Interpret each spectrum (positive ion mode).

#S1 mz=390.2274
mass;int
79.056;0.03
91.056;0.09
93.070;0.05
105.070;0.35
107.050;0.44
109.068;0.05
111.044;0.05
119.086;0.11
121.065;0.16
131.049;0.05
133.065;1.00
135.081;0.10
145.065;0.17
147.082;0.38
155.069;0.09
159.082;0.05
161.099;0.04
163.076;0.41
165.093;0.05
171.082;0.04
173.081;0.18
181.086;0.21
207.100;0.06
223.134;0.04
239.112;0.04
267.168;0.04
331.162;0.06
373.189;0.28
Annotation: Composition C22H32NO5+; not identified further. Estimated probability 0.99. Eluted at 10.0 min.
Fragment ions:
  91.056 = C7H7+
  93.070 = C7H9+
  105.070 = C8H9+
  107.050 = C7H7O+
  111.044 = C6H7O2+
  119.086 = C9H11+
  121.065 = C8H9O+
  131.049 = C9H7O+
  133.065 = C9H9O+
  135.081 = C9H11O+
  145.065 = C10H9O+
  147.082 = C10H11O+
  155.069 = C8H11O3+
  159.082 = C11H11O+
  163.076 = C10H11O2+
  173.081 = C8H13O4+
  181.086 = C10H13O3+

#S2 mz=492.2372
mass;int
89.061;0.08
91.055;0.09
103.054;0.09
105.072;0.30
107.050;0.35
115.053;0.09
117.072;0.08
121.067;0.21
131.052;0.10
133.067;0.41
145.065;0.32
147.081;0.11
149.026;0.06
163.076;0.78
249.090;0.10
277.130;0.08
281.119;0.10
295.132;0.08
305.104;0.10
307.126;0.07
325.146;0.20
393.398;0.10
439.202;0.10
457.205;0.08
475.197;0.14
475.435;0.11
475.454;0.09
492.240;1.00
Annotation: Composition C29H34NO6+; not identified further. Estimated probability 0.99. Eluted at 10.0 min.
Fragment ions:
  91.055 = C7H7+
  103.054 = C8H7+
  105.072 = C8H9+
  107.050 = C7H7O+
  115.053 = C9H7+
  145.065 = C10H9O+
  147.081 = C10H11O+
  163.076 = C10H11O2+
  249.090 = C17H13O2+
  281.119 = C18H17O3+
  295.132 = C19H19O3+
  305.104 = C16H17O6+
  457.205 = C29H29O5+ (H2O + NH3 lost)
  492.240 = precursor

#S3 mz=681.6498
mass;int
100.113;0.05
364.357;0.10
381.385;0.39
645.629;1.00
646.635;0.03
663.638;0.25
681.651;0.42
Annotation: Ion C42H85N2O4+, likely [M+H]+ of C42H84N2O4; structure open. Estimated probability 0.98. Eluted at 10.0 min.
Chance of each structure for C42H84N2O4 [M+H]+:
  CCCCCCC(O)CCCCCCCCCCC(=O)NCCCCCCNC(=O)CCCCCCCCCCC(O)CCCCCC, p=0.46
  CCCCCCCCC(O)CCCCCCCCC(=O)NCCCCCCNC(=O)CCCCCCCCC(O)CCCCCCCC, p=0.05
  not listed, p=0.49
Fragment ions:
  100.113 = C6H14N+
  364.357 = C24H46NO+
  381.385 = C24H49N2O+
  645.629 = C42H81N2O2+ (2 H2O lost)
  663.638 = C42H83N2O3+ (H2O lost)
  681.651 = precursor

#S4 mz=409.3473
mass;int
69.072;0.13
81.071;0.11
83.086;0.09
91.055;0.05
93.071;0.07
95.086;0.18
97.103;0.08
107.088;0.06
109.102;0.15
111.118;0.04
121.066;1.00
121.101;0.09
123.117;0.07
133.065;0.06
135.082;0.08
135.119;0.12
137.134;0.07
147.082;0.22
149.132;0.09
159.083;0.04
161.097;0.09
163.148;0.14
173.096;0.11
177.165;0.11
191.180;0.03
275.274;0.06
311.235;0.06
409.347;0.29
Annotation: Ion C29H45O+, likely [M+H]+ of C29H44O; structure open. Estimated probability 0.91. Eluted at 10.0 min.
Chance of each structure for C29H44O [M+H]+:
  C=C(C)C(CC)CCC(C)C1CCC2C3CCC4=CC(=O)C=CC4(C)C3CCC12C (in silico), p=0.14
  not listed, p=0.86
Fragment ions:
  69.072 = C5H9+
  81.071 = C6H9+
  83.086 = C6H11+
  91.055 = C7H7+
  93.071 = C7H9+
  95.086 = C7H11+
  97.103 = C7H13+
  109.102 = C8H13+
  121.066 = C8H9O+
  121.101 = C9H13+
  123.117 = C9H15+
  133.065 = C9H9O+
  135.082 = C9H11O+
  135.119 = C10H15+
  137.134 = C10H17+
  149.132 = C11H17+
  161.097 = C11H13O+
  163.148 = C12H19+
  173.096 = C12H13O+
  177.165 = C13H21+
  275.274 = C20H35+
  409.347 = precursor

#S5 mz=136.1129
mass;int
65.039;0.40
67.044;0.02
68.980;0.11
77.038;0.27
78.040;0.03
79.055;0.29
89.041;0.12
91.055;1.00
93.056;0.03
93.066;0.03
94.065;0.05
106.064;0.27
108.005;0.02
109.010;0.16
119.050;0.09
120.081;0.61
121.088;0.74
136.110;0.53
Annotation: Formula C9H13N, ion [M+H]+. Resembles 2,4,6-trimethylaniline (Cc1cc(C)c(N)c(C)c1) but not peak for peak; possibly an isomer. Class: Benzenoids / Benzene and substituted derivatives. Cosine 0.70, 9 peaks. Eluted at 10.0 min.
Fragment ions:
  65.039 = C5H5+ (C4H9N lost)
  77.038 = C6H5+ (C3H9N lost)
  91.055 = C7H7+ (C2H7N lost)
  94.065 = C6H8N+ (C3H6 lost)
  106.064 = C7H8N+ (C2H6 lost)
  120.081 = C8H10N+ (CH4 lost)

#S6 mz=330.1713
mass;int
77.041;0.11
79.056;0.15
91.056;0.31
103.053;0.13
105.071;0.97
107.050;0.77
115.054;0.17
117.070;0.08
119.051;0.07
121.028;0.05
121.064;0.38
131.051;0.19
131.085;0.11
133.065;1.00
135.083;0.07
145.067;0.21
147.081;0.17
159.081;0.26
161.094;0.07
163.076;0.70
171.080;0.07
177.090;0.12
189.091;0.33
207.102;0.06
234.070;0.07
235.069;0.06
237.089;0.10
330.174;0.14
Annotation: Level 3: C19H20O4 | [M+NH4]+ | 2,2`-{Methylenebis[(4,1-phenylene)oxymethylene]}bis(oxirane) or isomer | c1cc(OCC2CO2)ccc1Cc1ccc(OCC2CO2)cc1. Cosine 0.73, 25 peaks. Eluted at 10.1 min.
Fragment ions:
  79.056 = C6H7+
  91.056 = C7H7+
  103.053 = C8H7+
  107.050 = C7H7O+
  115.054 = C9H7+
  117.070 = C9H9+
  121.064 = C8H9O+
  133.065 = C9H9O+
  147.081 = C10H11O+
  159.081 = C11H11O+
  163.076 = C10H11O2+
  171.080 = C12H11O+
  189.091 = C12H13O2+
  330.174 = precursor

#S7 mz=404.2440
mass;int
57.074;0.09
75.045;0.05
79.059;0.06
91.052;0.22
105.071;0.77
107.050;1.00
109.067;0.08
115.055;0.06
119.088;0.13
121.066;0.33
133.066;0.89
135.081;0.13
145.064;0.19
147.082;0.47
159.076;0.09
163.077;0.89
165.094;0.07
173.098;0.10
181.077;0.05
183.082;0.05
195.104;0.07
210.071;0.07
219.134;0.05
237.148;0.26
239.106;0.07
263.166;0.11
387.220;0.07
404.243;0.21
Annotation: Composition C23H34NO5+; not identified further. Estimated probability 0.98. Eluted at 10.1 min.
Fragment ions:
  75.045 = C3H7O2+
  105.071 = C8H9+
  107.050 = C7H7O+
  115.055 = C9H7+
  121.066 = C8H9O+
  133.066 = C9H9O+
  135.081 = C9H11O+
  145.064 = C10H9O+
  147.082 = C10H11O+
  163.077 = C10H11O2+
  183.082 = C13H11O+
  237.148 = C14H21O3+
  263.166 = C16H23O3+
  387.220 = C23H31O5+ (NH3 lost)
  404.243 = precursor

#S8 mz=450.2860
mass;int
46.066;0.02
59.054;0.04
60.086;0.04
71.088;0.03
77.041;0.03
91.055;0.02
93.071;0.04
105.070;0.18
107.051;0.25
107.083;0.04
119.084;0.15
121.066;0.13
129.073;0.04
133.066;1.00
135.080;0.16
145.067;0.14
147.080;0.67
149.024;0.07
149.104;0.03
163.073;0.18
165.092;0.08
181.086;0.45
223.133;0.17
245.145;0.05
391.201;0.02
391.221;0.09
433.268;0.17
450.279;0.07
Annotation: Ion C25H40NO6+, likely [M+NH4]+ of C25H36O6; structure open. Estimated probability 0.97. Eluted at 10.1 min.
Fragment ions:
  93.071 = C7H9+
  105.070 = C8H9+
  121.066 = C8H9O+
  133.066 = C9H9O+
  135.080 = C9H11O+
  147.080 = C10H11O+
  149.024 = C8H5O3+
  165.092 = C10H13O2+
  181.086 = C10H13O3+
  223.133 = C13H19O3+

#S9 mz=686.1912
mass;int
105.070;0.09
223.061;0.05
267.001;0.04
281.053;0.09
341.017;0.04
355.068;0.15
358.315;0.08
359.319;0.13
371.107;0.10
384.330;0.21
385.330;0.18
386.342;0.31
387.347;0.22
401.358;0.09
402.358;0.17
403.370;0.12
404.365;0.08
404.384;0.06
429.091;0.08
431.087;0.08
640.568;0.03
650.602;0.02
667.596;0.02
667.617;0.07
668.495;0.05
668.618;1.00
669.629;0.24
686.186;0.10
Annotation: No annotation. Eluted at 10.1 min.

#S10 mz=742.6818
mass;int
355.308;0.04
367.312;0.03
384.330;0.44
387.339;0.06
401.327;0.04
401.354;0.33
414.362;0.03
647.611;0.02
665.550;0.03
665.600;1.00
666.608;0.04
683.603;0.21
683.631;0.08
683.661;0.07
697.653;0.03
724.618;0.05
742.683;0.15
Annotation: No annotation. Eluted at 10.1 min.

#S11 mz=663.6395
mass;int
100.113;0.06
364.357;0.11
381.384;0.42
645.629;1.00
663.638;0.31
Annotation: Best ion formula, uncertain: C42H83N2O3+. Likely class: Fatty Acyls. Estimated probability 0.76. Eluted at 10.1 min.
Fragment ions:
  100.113 = C6H14N+
  364.357 = C24H46NO+
  381.384 = C24H49N2O+
  645.629 = C42H81N2O2+ (H2O lost)
  663.638 = precursor

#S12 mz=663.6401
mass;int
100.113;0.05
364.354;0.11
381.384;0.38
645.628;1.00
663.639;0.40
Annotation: Ion C42H83N2O3+, likely [M+H]+ of C42H82N2O3; structure open. Likely class: Fatty Acyls. Estimated probability 0.76. Eluted at 10.2 min.
Chance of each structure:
  CCCCCCC(O)CCCCCCCCCCC(=O)NCCCCCCNC(=O)CCCCCCCCCCC(O)CCCCCC as [M+H-H2O]+, p=0.06
  CCCCCCCCC=CCCCCCCCC(=O)NCCCCCCNC(=O)CCCCCCCCCCC(O)CCCCCC as [M+H]+ (in silico), p=0.06
  not listed, p=0.88
Fragment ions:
  100.113 = C6H14N+
  381.384 = C24H49N2O+
  645.628 = C42H81N2O2+ (H2O lost)
  663.639 = precursor

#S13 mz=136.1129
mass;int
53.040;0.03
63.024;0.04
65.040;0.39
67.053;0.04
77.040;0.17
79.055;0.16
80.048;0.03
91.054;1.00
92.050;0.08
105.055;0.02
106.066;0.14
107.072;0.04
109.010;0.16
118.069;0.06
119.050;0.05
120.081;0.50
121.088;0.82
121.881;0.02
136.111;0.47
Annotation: Composition C9H14N+; not identified further. Estimated probability 1.00. Eluted at 10.3 min.
Fragment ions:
  63.024 = C5H3+ (C4H11N lost)
  65.040 = C5H5+ (C4H9N lost)
  77.040 = C6H5+ (C3H9N lost)
  79.055 = C6H7+ (C3H7N lost)
  91.054 = C7H7+ (C2H7N lost)
  92.050 = C6H6N+ (C3H8 lost)
  106.066 = C7H8N+ (C2H6 lost)
  120.081 = C8H10N+ (CH4 lost)
  136.111 = precursor

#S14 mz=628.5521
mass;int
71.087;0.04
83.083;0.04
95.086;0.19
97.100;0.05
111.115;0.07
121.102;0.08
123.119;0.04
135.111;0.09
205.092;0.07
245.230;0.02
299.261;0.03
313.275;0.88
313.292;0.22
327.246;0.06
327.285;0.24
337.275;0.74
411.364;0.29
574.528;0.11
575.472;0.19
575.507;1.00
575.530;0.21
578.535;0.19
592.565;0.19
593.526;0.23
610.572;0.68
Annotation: Composition C37H74NO6+; not identified further. Estimated probability 0.98. Eluted at 10.3 min.
Fragment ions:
  95.086 = C7H11+
  97.100 = C7H13+
  121.102 = C9H13+
  313.275 = C19H37O3+
  313.292 = C23H37+
  337.275 = C21H37O3+
  575.507 = C37H67O4+ (2 H2O + NH3 lost)
  575.530 = C34H71O6+ (C3H3N lost)

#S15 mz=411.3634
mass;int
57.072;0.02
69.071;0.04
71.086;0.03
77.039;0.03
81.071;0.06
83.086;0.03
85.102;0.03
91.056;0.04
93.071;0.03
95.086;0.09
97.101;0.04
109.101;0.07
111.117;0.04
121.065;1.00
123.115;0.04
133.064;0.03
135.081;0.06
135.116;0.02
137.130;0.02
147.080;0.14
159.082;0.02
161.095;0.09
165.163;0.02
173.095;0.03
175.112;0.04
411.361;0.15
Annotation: Composition C29H47O+; not identified further. Estimated probability 1.00. Eluted at 10.4 min.
Chance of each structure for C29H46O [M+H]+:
  stigmast-1,4-dien-3-one, CCC(CCC(C)C1CCC2C3CCC4=CC(=O)C=CC4(C)C3CCC12C)C(C)C, p=0.40
  5DFB5B8A-B23B-476A-A16D-E3081D5A7195, CCC(CCC(C)C1CCC2C3CCC4=CC=CC(=O)C4(C)C3CCC12C)C(C)C, p=0.04
  not listed, p=0.56
Fragment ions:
  81.071 = C6H9+
  95.086 = C7H11+
  97.101 = C7H13+
  109.101 = C8H13+
  121.065 = C8H9O+
  135.081 = C9H11O+
  147.080 = C10H11O+
  161.095 = C11H13O+
  175.112 = C12H15O+
  411.361 = precursor

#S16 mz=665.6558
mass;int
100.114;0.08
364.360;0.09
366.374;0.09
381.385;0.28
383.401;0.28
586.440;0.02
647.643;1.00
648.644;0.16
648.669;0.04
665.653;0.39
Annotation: Composition C42H85N2O3+; not identified further. Likely class: Fatty Acyls. Estimated probability 1.00. Eluted at 10.5 min.
Fragment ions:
  100.114 = C6H14N+
  364.360 = C24H46NO+
  366.374 = C24H48NO+
  381.385 = C24H49N2O+
  383.401 = C24H51N2O+
  647.643 = C42H83N2O2+ (H2O lost)
  665.653 = precursor

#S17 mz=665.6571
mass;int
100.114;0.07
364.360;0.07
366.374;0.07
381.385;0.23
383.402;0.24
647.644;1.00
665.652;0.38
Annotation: Composition C42H85N2O3+; not identified further. Likely class: Fatty Acyls. Estimated probability 1.00. Eluted at 10.6 min.
Fragment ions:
  100.114 = C6H14N+
  364.360 = C24H46NO+
  366.374 = C24H48NO+
  381.385 = C24H49N2O+
  383.402 = C24H51N2O+
  647.644 = C42H83N2O2+ (H2O lost)
  665.652 = precursor

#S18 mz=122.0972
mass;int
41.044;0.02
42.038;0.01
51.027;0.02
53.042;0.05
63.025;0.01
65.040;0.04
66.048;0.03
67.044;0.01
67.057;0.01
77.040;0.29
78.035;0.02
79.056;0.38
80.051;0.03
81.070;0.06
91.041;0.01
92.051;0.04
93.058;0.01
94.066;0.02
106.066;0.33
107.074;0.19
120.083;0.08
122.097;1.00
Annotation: Ion C8H12N+, likely [M+H]+ of C8H11N; structure open. Likely class: Pyridines and derivatives. Estimated probability 0.99. Eluted at 10.6 min.
Chance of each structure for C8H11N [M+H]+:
  2,4,6-Trimethylpyridine, Cc1cc(C)nc(C)c1, p=0.28
  2,3,6-trimethylpyridine, Cc1ccc(C)c(C)n1, p=0.06
  2,3,5-Trimethylpyridine, Cc1cnc(C)c(C)c1, p=0.04
  not listed, p=0.62
Fragment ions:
  65.040 = C5H5+ (C3H7N lost)
  77.040 = C6H5+ (C2H7N lost)
  78.035 = C5H4N+ (C3H8 lost)
  79.056 = C6H7+ (C2H5N lost)
  80.051 = C5H6N+ (C3H6 lost)
  81.070 = C6H9+ (C2H3N lost)
  92.051 = C6H6N+ (C2H6 lost)
  94.066 = C6H8N+ (C2H4 lost)
  106.066 = C7H8N+ (CH4 lost)
  122.097 = precursor

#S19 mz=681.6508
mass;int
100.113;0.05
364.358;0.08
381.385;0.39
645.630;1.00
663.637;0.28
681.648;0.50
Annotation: Composition C42H85N2O4+; not identified further. Likely class: Fatty Acyls. Estimated probability 0.98. Eluted at 10.6 min.
Fragment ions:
  100.113 = C6H14N+
  364.358 = C24H46NO+
  381.385 = C24H49N2O+
  645.630 = C42H81N2O2+ (2 H2O lost)
  663.637 = C42H83N2O3+ (H2O lost)
  681.648 = precursor

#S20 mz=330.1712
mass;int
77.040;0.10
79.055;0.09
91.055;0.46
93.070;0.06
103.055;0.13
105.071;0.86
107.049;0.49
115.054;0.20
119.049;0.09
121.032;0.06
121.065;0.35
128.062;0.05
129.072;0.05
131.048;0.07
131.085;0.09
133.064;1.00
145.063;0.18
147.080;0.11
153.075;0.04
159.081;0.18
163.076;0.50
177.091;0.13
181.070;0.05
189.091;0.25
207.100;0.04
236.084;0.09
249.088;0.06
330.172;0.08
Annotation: Level 3: C19H20O4 | [M+NH4]+ | 2,2`-{Methylenebis[(4,1-phenylene)oxymethylene]}bis(oxirane) or isomer | c1cc(OCC2CO2)ccc1Cc1ccc(OCC2CO2)cc1. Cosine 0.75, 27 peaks. Eluted at 10.6 min.
Fragment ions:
  77.040 = C6H5+
  79.055 = C6H7+
  91.055 = C7H7+
  93.070 = C7H9+
  103.055 = C8H7+
  107.049 = C7H7O+
  115.054 = C9H7+
  121.065 = C8H9O+
  133.064 = C9H9O+
  147.080 = C10H11O+
  159.081 = C11H11O+
  163.076 = C10H11O2+
  189.091 = C12H13O2+
  330.172 = precursor

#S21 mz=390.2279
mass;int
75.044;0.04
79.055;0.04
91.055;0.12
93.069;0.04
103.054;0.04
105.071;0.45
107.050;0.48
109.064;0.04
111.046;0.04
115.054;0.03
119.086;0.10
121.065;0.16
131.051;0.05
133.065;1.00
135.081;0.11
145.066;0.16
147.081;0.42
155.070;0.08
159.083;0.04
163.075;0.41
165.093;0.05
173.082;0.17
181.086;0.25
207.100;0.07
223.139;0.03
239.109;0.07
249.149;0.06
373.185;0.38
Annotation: Composition C22H32NO5+; not identified further. Estimated probability 0.99. Eluted at 10.6 min.
Fragment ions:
  79.055 = C6H7+
  91.055 = C7H7+
  105.071 = C8H9+
  107.050 = C7H7O+
  111.046 = C6H7O2+
  119.086 = C9H11+
  121.065 = C8H9O+
  131.051 = C9H7O+
  133.065 = C9H9O+
  135.081 = C9H11O+
  145.066 = C10H9O+
  147.081 = C10H11O+
  155.070 = C8H11O3+
  163.075 = C10H11O2+
  165.093 = C10H13O2+
  173.082 = C8H13O4+
  181.086 = C10H13O3+
  249.149 = C15H21O3+

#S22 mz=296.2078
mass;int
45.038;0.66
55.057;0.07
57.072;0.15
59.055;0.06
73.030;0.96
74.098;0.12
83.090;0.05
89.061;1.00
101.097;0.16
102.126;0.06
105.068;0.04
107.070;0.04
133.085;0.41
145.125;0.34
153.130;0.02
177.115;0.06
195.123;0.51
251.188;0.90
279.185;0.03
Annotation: Ion C13H30NO6+, likely [M+NH4]+ of C13H26O6; structure open. Estimated probability 0.92. Eluted at 10.6 min.
Chance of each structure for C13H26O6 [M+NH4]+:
  CCCCOCCOCCOCCOCCOC=O (in silico), p=0.22
  not listed, p=0.78
Fragment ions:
  73.030 = C3H5O2+
  89.061 = C4H9O2+
  101.097 = C6H13O+
  107.070 = C4H11O3+
  133.085 = C6H13O3+
  195.123 = C8H19O5+
  251.188 = C12H27O5+ (CH3NO lost)

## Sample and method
Source given for the study: unidentified soil organisms
Mass spectrometer: TripleTOF 5600
Sample: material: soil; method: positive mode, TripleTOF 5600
Project: Nitrogen deposition soil samples
MassIVE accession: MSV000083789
